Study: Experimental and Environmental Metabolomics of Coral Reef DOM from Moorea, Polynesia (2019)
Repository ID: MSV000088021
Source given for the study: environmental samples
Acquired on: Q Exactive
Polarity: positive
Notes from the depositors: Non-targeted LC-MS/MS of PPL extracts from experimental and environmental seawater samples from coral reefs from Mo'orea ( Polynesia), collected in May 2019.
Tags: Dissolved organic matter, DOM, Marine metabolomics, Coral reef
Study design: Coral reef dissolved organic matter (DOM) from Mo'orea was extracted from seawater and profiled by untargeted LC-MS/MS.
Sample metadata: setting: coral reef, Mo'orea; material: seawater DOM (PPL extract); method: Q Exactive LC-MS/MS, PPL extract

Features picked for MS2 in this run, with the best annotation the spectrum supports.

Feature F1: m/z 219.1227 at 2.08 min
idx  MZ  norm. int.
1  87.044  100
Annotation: Ion formula probably C10H19O5+. Confidence 0.62.
Fragment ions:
87.044 = C4H7O2+

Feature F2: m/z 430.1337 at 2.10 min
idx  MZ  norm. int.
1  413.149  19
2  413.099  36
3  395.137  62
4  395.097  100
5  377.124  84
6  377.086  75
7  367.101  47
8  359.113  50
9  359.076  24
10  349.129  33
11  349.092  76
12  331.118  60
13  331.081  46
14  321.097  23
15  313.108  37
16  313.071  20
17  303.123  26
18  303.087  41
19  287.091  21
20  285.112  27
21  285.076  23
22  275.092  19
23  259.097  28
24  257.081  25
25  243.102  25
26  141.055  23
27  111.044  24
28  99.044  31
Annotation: C18H24NO11+; most likely C18H20O11 as [M+NH4]+. No structure assigned. Confidence 0.94.
Fragment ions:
99.044 = C5H7O2+
111.044 = C6H7O2+
141.055 = C7H9O3+
243.102 = C15H15O3+
257.081 = C15H13O4+
259.097 = C15H15O4+
275.092 = C15H15O5+
285.076 = C16H13O5+
285.112 = C17H17O4+
287.091 = C16H15O5+
303.087 = C16H15O6+
303.123 = C17H19O5+
313.071 = C17H13O6+
321.097 = C16H17O7+
331.081 = C17H15O7+
349.092 = C17H17O8+
359.076 = C18H15O8+
395.097 = C18H19O10+

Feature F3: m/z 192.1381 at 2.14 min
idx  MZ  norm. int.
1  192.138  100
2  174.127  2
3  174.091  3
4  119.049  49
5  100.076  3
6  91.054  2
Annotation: Ion formula C12H18NO+; adduct and structure open. Class: Benzene and substituted derivatives. Confidence 1.00.
Fragment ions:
100.076 = C5H10NO+
119.049 = C8H7O+
192.138 = C12H18NO+ (precursor)

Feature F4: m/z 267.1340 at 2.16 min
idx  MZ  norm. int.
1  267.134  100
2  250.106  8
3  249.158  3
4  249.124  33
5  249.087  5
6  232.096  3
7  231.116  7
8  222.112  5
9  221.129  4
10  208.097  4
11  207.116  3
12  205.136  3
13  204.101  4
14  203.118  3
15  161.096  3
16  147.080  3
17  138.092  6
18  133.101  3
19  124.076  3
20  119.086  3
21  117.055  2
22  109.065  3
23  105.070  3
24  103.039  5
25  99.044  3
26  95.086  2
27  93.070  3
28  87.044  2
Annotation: Ion formula C13H19N2O4+; adduct and structure open. Confidence 0.95.
Fragment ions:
87.044 = C4H7O2+
93.070 = C7H9+
95.086 = C7H11+
99.044 = C5H7O2+
103.039 = C4H7O3+
105.070 = C8H9+
109.065 = C7H9O+
117.055 = C5H9O3+
119.086 = C9H11+
124.076 = C7H10NO+
133.101 = C10H13+
138.092 = C8H12NO+
147.080 = C10H11O+
161.096 = C11H13O+
203.118 = C12H15N2O+
204.101 = C12H14NO2+
208.097 = C11H14NO3+
221.129 = C12H17N2O2+
222.112 = C12H16NO3+
232.096 = C13H14NO3+
249.124 = C13H17N2O3+
267.134 = C13H19N2O4+ (precursor)

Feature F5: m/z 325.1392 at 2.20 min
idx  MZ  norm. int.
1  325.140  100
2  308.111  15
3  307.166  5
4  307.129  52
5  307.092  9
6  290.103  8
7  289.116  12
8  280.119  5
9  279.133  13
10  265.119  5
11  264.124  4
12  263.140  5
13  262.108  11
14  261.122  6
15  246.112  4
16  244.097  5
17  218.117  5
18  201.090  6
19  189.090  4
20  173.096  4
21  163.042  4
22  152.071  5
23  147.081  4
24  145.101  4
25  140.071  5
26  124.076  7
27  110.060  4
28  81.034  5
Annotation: Ion formula C15H21N2O6+; adduct and structure open. Confidence 0.99.
Fragment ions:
81.034 = C5H5O+
110.060 = C6H8NO+
124.076 = C7H10NO+
140.071 = C7H10NO2+
145.101 = C11H13+
147.081 = C10H11O+
152.071 = C8H10NO2+
173.096 = C12H13O+
201.090 = C13H13O2+
218.117 = C13H16NO2+
244.097 = C14H14NO3+
246.112 = C14H16NO3+
262.108 = C14H16NO4+
263.140 = C14H19N2O3+
264.124 = C14H18NO4+
265.119 = C13H17N2O4+
279.133 = C14H19N2O4+
280.119 = C14H18NO5+
290.103 = C15H16NO5+
307.129 = C15H19N2O5+
325.140 = C15H21N2O6+ (precursor)
